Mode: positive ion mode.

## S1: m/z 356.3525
strong (>30%): 57.0704 [C4H9+] 69.0703 [C5H9+] 81.0701 [C6H9+] 83.0857 [C6H11+] 95.0856 [C7H11+] 97.1013 [C7H13+] 109.1013 [C8H13+] 121.1012 135.1169 [C10H15+] 338.3413 [C22H44NO+ (loss of H2O)]
Best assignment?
C22H46NO2+; most likely C22H45NO2 as [M+H]+. No structure assigned. Retention time: 338 s.

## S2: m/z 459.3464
strong (>30%): 165.0911 [C10H13O2+]
medium (5-30%): 81.0701 [C6H9+] 95.0856 [C7H11+] 109.1012 [C8H13+] 119.0856 [C9H11+] 149.0962 [C10H13O+] 166.0945 177.0910 [C11H13O2+] 205.1224 [C13H17O2+] 441.3358 [C29H45O3+ (loss of H2O)]
What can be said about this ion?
Ion formula C29H47O4+; adduct and structure open. Retention time: 339 s.

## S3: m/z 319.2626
strong (>30%): 319.2628 [C21H35O2+ precursor]
medium (5-30%): 57.0704 [C4H9+] 69.0702 [C5H9+] 83.0856 [C6H11+] 95.0855 [C7H11+] 109.1012 [C8H13+] 165.0911 [C10H13O2+ (loss of C11H22)] 189.1274 [C13H17O+ (loss of C8H18O)] 205.1952 [C15H25+ (loss of C6H10O2)] 301.2513 [C21H33O+ (loss of H2O)]
What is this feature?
Ion formula C21H35O2+; adduct and structure open. Retention time: 339 s.

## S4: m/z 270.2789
strong (>30%): 270.2789 [C17H36NO+ precursor]
medium (5-30%): 57.0704 [C4H9+] 71.0858 [C5H11+ (loss of C12H25NO)] 158.1542 [C9H20NO+ (loss of C8H16)] 228.2323 [C14H30NO+ (loss of C3H6)]
weak (<5%): 69.0702 [C5H9+] 102.0914 [C5H12NO+ (loss of C12H24)] 103.0390 123.1169 [C9H15+ (loss of C8H21NO)] 229.2354
Which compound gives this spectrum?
C17H36NO+; most likely C17H35NO as [M+H]+. No structure assigned. Retention time: 341 s.

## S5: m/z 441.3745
strong (>30%): 69.0703 [C5H9+] 81.0701 [C6H9+] 95.0856 [C7H11+] 107.0855 [C8H11+] 109.1012 [C8H13+] 121.1013 123.1169 [C9H15+] 135.1169 [C10H15+] 149.1327 [C11H17+] 165.0911 [C10H13O2+]
Best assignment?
Ion formula C30H49O2+; adduct and structure open. Retention time: 343 s.

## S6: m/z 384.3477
strong (>30%): 57.0704 [C4H9+] 69.0702 [C5H9+] 81.0701 [C6H9+] 83.0858 [C6H11+] 95.0857 [C7H11+] 97.1012 [C7H13+] 100.0757 [C5H10NO+] 257.1322 338.3420 [C22H44NO+ (loss of CH2O2)] 339.3451
Annotation?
C23H46NO3+; most likely C23H45NO3 as [M+H]+. No structure assigned. Retention time: 346 s.
Chance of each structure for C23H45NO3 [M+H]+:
- 23-amino-23-oxotricosanoic acid, NC(=O)CCCCCCCCCCCCCCCCCCCCCC(=O)O, p=24%
- something else, p=76%

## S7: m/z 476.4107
strong (>30%): 69.0702 [C5H9+] 81.0701 [C6H9+] 89.0598 93.0700 [C7H9+] 95.0856 [C7H11+] 107.0855 [C8H11+] 109.1013 [C8H13+] 121.1011 123.1169 [C9H15+] 133.0861
What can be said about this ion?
C30H54NO3+; most likely C30H50O3 as [M+NH4]+. No structure assigned. Class: Prenol lipids. Retention time: 347 s.

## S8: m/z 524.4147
strong (>30%): 73.0287 [C3H5O2+] 89.0598 133.0859
medium (5-30%): 57.0704 [C4H9+] 71.0859 [C5H11+] 85.1014 [C6H13+] 87.0442 [C4H7O2+] 177.1123 283.1745 [C12H27O7+] 399.3083
Identity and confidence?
C27H58NO8+; most likely C27H54O8 as [M+NH4]+. No structure assigned. Class: Carboxylic acids and derivatives. Retention time: 347 s.
Chance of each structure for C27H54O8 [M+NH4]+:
- CCCCCCCCCCCCCCOCCOCCOCCOCCOCCOCCOC=O (in silico), p=14%
- something else, p=86%

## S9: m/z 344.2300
strong (>30%): 89.0598 [C4H9O2+] 133.0860 [C6H13O3+]
medium (5-30%): 87.0442 [C4H7O2+] 105.0334 [C7H5O+] 127.0390 [C6H7O3+] 163.0753 [C10H11O2+ (loss of C4H23NO6)] 177.1124 [C8H17O4+ (loss of C6H17NO4)] 202.0831 327.2012 [C14H31O8+ (loss of NH3)]
weak (<5%): 95.0854 [C7H11+]
Annotation?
heptaethylene glycol, OCCOCCOCCOCCOCCOCCOCCO or a close isomer (C14H30O8, [M+NH4]+). Retention time: 347 s.
Chance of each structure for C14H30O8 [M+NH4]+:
- heptaethylene glycol, OCCOCCOCCOCCOCCOCCOCCO, p=47%
- something else, p=53%

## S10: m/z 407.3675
strong (>30%): 69.0702 [C5H9+] 81.0701 [C6H9+] 95.0856 [C7H11+] 107.0856 [C8H11+] 109.1013 [C8H13+] 121.1012 123.1170 [C9H15+] 135.1169 [C10H15+] 147.1168 [C11H15+] 407.3680 [C30H47+ precursor]
Annotation?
Ion formula C30H47+; adduct and structure open. Retention time: 350 s.

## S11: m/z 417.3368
strong (>30%): 399.3260 [C27H43O2+ (loss of H2O)] 417.3367 [C27H45O3+ precursor]
medium (5-30%): 95.0856 [C7H11+] 119.0855 [C9H11+] 149.0962 [C10H13O+] 163.1119 [C11H15O+] 317.2831 [C22H37O+ (loss of C5H8O2)] 319.2622 [C21H35O2+ (loss of C6H10O)] 357.3159 [C25H41O+ (loss of C2H4O2)] 400.3300
What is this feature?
Ion formula C27H45O3+; adduct and structure open. Retention time: 352 s.

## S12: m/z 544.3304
strong (>30%): 151.0755 [C9H11O2+] 191.1067 [C12H15O2+] 429.3365
medium (5-30%): 152.0789 205.1221 [C13H17O2+] 430.3419 447.3465 [C28H47O4+ (loss of H3NO3S)]
weak (<5%): 177.0909 [C11H13O2+] 189.1276 [C13H17O+] 192.1094
What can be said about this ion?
C28H50NO7S+; most likely C28H46O7S as [M+NH4]+. No structure assigned. Retention time: 352 s.
Chance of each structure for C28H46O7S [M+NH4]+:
- Cc1c(OS(=O)(=O)O)cc2c(c1C)OC(C)(CCCC(C)CCCC(C)CCCC(C)C(=O)O)CC2 (in silico), p=20%
- Cc1c(OS(=O)(=O)O)cc2c(c1C)OC(C)(CCCCC(C)CCC(C)CCCC(C)C(=O)O)CC2, p=3%
- something else, p=77%

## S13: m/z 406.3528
strong (>30%): 73.0287 [C3H5O2+] 89.0598 151.0965 [C6H15O4+]
medium (5-30%): 57.0704 [C4H9+] 71.0857 [C5H11+] 85.1014 [C6H13+] 133.0857 161.0810 [C7H13O4+] 179.0915 [C7H15O5+] 387.3544
Identity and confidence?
C22H48NO5+; most likely C22H44O5 as [M+NH4]+. No structure assigned. Retention time: 353 s.
Chance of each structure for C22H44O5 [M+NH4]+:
- CCCCCCCCCCCCCCCOCCOCCOCCOC=O (in silico), p=16%
- something else, p=84%

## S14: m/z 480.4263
strong (>30%): 73.0287 [C3H5O2+] 89.0598 133.0860
medium (5-30%): 57.0705 [C4H9+] 59.0496 [C3H7O+] 71.0859 [C5H11+] 85.1014 [C6H13+] 87.0441 [C4H7O2+] 177.1123 239.1494 [C10H23O6+]
What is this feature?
C26H58NO6+; most likely C26H54O6 as [M+NH4]+. No structure assigned. Class: Organooxygen compounds. Retention time: 354 s.
Chance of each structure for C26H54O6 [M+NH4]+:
- 2-[2-[2-[2-(2-hexadecoxyethoxy)ethoxy]ethoxy]ethoxy]ethanol, CCCCCCCCCCCCCCCCOCCOCCOCCOCCOCCO, p=48%
- something else, p=52%

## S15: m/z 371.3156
strong (>30%): 101.0598 [C5H9O2+] 111.0441 [C6H7O2+] 129.0546 [C6H9O3+] 147.0652 [C6H11O4+]
medium (5-30%): 55.0548 [C4H7+] 57.0704 [C4H9+] 71.0858 [C5H11+] 73.0286 89.0597 133.0861
Identity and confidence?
[M+H]+ of C22H42O4. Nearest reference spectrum Di(2-ethylhexyl) adipate, CCCCC(CC)COC(=O)CCCCC(=O)OCC(CC)CCCC; the fit is partial, so an isomer is as likely. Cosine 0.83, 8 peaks. Retention time: 355 s.

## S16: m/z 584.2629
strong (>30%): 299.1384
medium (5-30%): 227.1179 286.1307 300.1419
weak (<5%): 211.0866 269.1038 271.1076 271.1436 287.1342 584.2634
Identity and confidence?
Not annotated. Retention time: 356 s.

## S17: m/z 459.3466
strong (>30%): 119.0856 [C9H11+] 165.0912 [C10H13O2+]
medium (5-30%): 69.0702 [C5H9+] 81.0701 [C6H9+] 95.0855 [C7H11+] 135.0804 [C9H11O+] 149.0963 [C10H13O+] 177.0909 [C11H13O2+] 205.1225 [C13H17O2+] 441.3356 [C29H45O3+ (loss of H2O)]
Best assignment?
Ion formula C29H47O4+; adduct and structure open. Retention time: 359 s.

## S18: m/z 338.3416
strong (>30%): 57.0704 [C4H9+] 69.0702 [C5H9+] 81.0701 [C6H9+] 83.0857 [C6H11+] 95.0855 [C7H11+] 97.1012 [C7H13+] 111.1167 [C8H15+] 303.3040 [C22H39+ (loss of H2O + NH3)] 321.3143 [C22H41O+ (loss of NH3)] 338.3414 [C22H44NO+ precursor]
What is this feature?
FA 22:1 amide, C22H43NO, [M+H]+ (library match). Retention time: 362 s.

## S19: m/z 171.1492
strong (>30%): 72.0447 [C3H6NO+ (loss of C6H13N)] 89.0711 [C3H9N2O+ (loss of C6H10)] 171.1494 [C9H19N2O+ precursor]
medium (5-30%): 83.0858 [C6H11+ (loss of C3H8N2O)] 130.0609
weak (<5%): 60.0448 90.0746 109.1016 111.0556 146.9607
What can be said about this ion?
C9H19N2O+; most likely C9H18N2O as [M+H]+. No structure assigned. Retention time: 369 s.
Chance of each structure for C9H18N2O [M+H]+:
- 3-Cyclohexyl-1,1-dimethylurea, CN(C)C(=O)NC1CCCCC1, p=10%
- something else, p=90%

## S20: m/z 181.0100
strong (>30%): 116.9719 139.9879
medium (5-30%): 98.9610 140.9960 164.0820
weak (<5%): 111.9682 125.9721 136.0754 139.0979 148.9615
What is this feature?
Unassigned. Retention time: 371 s.

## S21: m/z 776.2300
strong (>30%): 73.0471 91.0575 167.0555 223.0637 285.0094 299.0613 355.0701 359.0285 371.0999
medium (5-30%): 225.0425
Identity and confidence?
No annotation. Retention time: 373 s.

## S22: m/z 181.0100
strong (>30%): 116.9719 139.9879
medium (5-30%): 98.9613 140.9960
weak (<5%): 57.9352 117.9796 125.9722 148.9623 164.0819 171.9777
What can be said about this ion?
Unassigned. Retention time: 381 s.

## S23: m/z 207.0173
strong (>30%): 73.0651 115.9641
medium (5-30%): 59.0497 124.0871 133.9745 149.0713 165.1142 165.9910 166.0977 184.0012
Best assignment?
Unknown. Retention time: 388 s.

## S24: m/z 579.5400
strong (>30%): 281.2944 [C18H37N2+] 282.2781 [C18H36NO+] 310.3099 [C20H40NO+] 323.3063 [C20H39N2O+] 324.2879 [C20H38NO2+]
medium (5-30%): 283.2813 296.2939 [C19H38NO+] 299.3051 [C18H39N2O+] 325.2932 579.5474 [C36H71N2O3+ precursor]
What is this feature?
C36H71N2O3+; most likely C36H70N2O3 as [M+H]+. No structure assigned. Retention time: 393 s.
Chance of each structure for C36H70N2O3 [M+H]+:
- CCCCCCCCCCCCCCCC(=O)NCCN(C(C)=O)C(=O)CCCCCCCCCCCCCCC (in silico), p=22%
- something else, p=78%

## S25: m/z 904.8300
strong (>30%): 57.0704 [C4H9+] 67.0546 [C5H7+] 69.0702 [C5H9+] 71.0858 [C5H11+] 81.0701 [C6H9+] 83.0857 [C6H11+] 95.0855 [C7H11+] 109.1014 [C8H13+] 603.5358 [C39H71O4+] 605.5493 [C39H73O4+]
Identity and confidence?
[M+NH4]+ of TG 54:2, C57H106O6 (rule-based lipid annotation). Only the total of carbons and double bonds is known. Retention time: 397 s.

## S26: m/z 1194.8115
strong (>30%): 163.1118 [C11H15O+] 219.1747 [C15H23O+ from *Cc1cc(C(C)(C)C)c(O)c(C(C)(C)C)c1]
medium (5-30%): 107.0491 [C7H7O+ hydroxybenzyl] 149.0594 [C9H9O2+] 205.1214 [C13H17O2+] 220.1778 259.1687 [C17H23O2+] 299.8237 415.1743 [C23H27O7+] 563.2264
Best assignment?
C73H108O12, seen as [M+NH4]+; assigned to Antioxidant 1010, CC(C)(C)c1cc(CCC(=O)OCC(COC(=O)CCc2cc(C(C)(C)C)c(O)c(C(C)(C)C)c2)(COC(=O)CCc2cc(C(C)(C)C)c(O)c(C(C)(C)C)c2)COC(=O)CCc2cc(C(C)(C)C)c(O)c(C(C)(C)C)c2)cc(C(C)(C)C)c1O. Retention time: 399 s.
Chance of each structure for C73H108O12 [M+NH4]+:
- Antioxidant 1010, CC(C)(C)c1cc(CCC(=O)OCC(COC(=O)CCc2cc(C(C)(C)C)c(O)c(C(C)(C)C)c2)(COC(=O)CCc2cc(C(C)(C)C)c(O)c(C(C)(C)C)c2)COC(=O)CCc2cc(C(C)(C)C)c(O)c(C(C)(C)C)c2)cc(C(C)(C)C)c1O, p=90%
- something else, p=10%

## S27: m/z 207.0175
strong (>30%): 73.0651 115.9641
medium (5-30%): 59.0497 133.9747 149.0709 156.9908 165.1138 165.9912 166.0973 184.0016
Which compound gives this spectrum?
Not annotated. Retention time: 399 s.

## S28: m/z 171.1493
strong (>30%): 72.0447 [C3H6NO+ (loss of C6H13N)] 89.0710 [C3H9N2O+ (loss of C6H10)] 171.1493 [C9H19N2O+ precursor]
medium (5-30%): 83.0856 [C6H11+ (loss of C3H8N2O)] 130.0612
weak (<5%): 55.0546 109.1010 116.9719 128.9507 129.9656
Identity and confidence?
C9H19N2O+; most likely C9H18N2O as [M+H]+. No structure assigned. Retention time: 401 s.
Chance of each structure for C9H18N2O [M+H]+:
- 3-Cyclohexyl-1,1-dimethylurea, CN(C)C(=O)NC1CCCCC1, p=10%
- something else, p=90%

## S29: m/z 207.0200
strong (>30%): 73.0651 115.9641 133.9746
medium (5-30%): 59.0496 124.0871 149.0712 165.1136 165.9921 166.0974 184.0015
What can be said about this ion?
No confident match or formula. Retention time: 410 s.

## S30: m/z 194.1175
strong (>30%): 89.0598 135.0440 [C8H7O2+ (loss of C3H9N)] 194.1172 [C11H16NO2+ precursor]
medium (5-30%): 58.0657 [C3H8N+ (loss of C8H8O2)] 59.0495 [C3H7O+ (loss of C8H9NO)] 107.0700 133.0855 136.0869 152.0817 178.0975
Identity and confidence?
Ion formula C11H16NO2+; adduct and structure open. Retention time: 413 s.
Chance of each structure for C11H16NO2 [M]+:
- (4-carboxyphenyl)methyl-trimethylazanium, C[N+](C)(C)Cc1ccc(C(=O)O)cc1, p=41%
- something else, p=59%

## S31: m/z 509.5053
strong (>30%): 254.2475 [C16H32NO+] 282.2782 [C18H36NO+]
medium (5-30%): 253.2636 [C16H33N2+] 255.2515 271.2747 [C16H35N2O+] 281.2952 [C18H37N2+] 283.2821 299.3055 [C18H39N2O+] 509.5041 [C32H65N2O2+ precursor]
weak (<5%): 89.0599
Annotation?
C32H65N2O2+; most likely C32H64N2O2 as [M+H]+. No structure assigned. Class: Fatty Acyls. Retention time: 431 s.
Chance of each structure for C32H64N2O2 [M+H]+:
- N-[2-(tetradecanoylamino)ethyl]hexadecanamide, CCCCCCCCCCCCCCCC(=O)NCCNC(=O)CCCCCCCCCCCCC, p=50%
- something else, p=50%

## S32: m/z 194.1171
strong (>30%): 135.0441 [C8H7O2+ (loss of C3H9N)] 194.1174 [C11H16NO2+ precursor]
medium (5-30%): 58.0657 [C3H8N+ (loss of C8H8O2)] 89.0599 133.0863 136.0866
weak (<5%): 107.0701 111.9217 123.9643 129.9326
What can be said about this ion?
Ion formula C11H16NO2+; adduct and structure open. Retention time: 434 s.
Chance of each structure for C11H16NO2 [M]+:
- (4-carboxyphenyl)methyl-trimethylazanium, C[N+](C)(C)Cc1ccc(C(=O)O)cc1, p=41%
- something else, p=59%

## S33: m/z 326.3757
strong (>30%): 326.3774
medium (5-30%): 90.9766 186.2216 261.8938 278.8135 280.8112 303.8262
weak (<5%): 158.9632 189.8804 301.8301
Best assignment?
Unknown. Retention time: 434 s.

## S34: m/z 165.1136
strong (>30%): 124.0870 [C6H10N3+ (loss of C2H3N)] 165.1136 [C8H13N4+ precursor]
medium (5-30%): 59.0608 [C2H7N2+ (loss of C6H6N2)] 83.0606 [C4H7N2+ (loss of C4H6N2)] 125.0710 125.0822 [C5H9N4+ (loss of C3H4)] 148.0869 [C8H10N3+ (loss of NH3)]
weak (<5%): 107.0605 123.0916 149.0825
Annotation?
Ion formula C8H13N4+; adduct and structure open. Retention time: 438 s.

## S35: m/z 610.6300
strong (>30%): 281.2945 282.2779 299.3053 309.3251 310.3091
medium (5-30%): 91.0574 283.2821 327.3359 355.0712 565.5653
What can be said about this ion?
No confident match or formula. Retention time: 443 s.

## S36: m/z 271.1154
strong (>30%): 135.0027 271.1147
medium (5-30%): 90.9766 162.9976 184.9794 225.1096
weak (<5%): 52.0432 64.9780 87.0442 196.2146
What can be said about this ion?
Unknown. Retention time: 450 s.

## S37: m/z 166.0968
strong (>30%): 124.0870 [C6H10N3+ (loss of C2H2O)] 166.0973 [C8H12N3O+ precursor]
medium (5-30%): 59.0608 [C2H7N2+ (loss of C6H5NO)] 83.0606 [C4H7N2+ (loss of C4H5NO)] 125.0711 [C6H9N2O+ (loss of C2H3N)] 125.0822 125.0907 148.0869 [C8H10N3+ (loss of H2O)]
weak (<5%): 84.0447 149.0822
What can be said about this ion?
C8H12N3O+; most likely C8H11N3O as [M+H]+. No structure assigned. Retention time: 451 s.
Chance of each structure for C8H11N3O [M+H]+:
- N-(2,5-dimethylpyrimidin-4-yl)acetamide, CC(=O)Nc1nc(C)ncc1C (in silico), p=9%
- CC(=O)Nc1cnc(C)nc1C (in silico), p=4%
- CC(=O)Nc1nc(C)cnc1C (in silico), p=4%
- something else, p=83%

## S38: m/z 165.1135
strong (>30%): 124.0870 [C6H10N3+ (loss of C2H3N)] 165.1137 [C8H13N4+ precursor]
medium (5-30%): 83.0606 [C4H7N2+ (loss of C4H6N2)] 125.0711 125.0822 [C5H9N4+ (loss of C3H4)] 148.0869 [C8H10N3+ (loss of NH3)]
weak (<5%): 59.0609 123.0916 147.0914 149.0822
Best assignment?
Ion formula C8H13N4+; adduct and structure open. Retention time: 459 s.

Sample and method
Organism: Rattus norvegicus
MS platform: Q Exactive
Study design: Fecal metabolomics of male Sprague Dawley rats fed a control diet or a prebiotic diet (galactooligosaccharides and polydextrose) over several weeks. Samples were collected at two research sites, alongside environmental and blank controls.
Material: feces
Dataset: ONR RatStudy
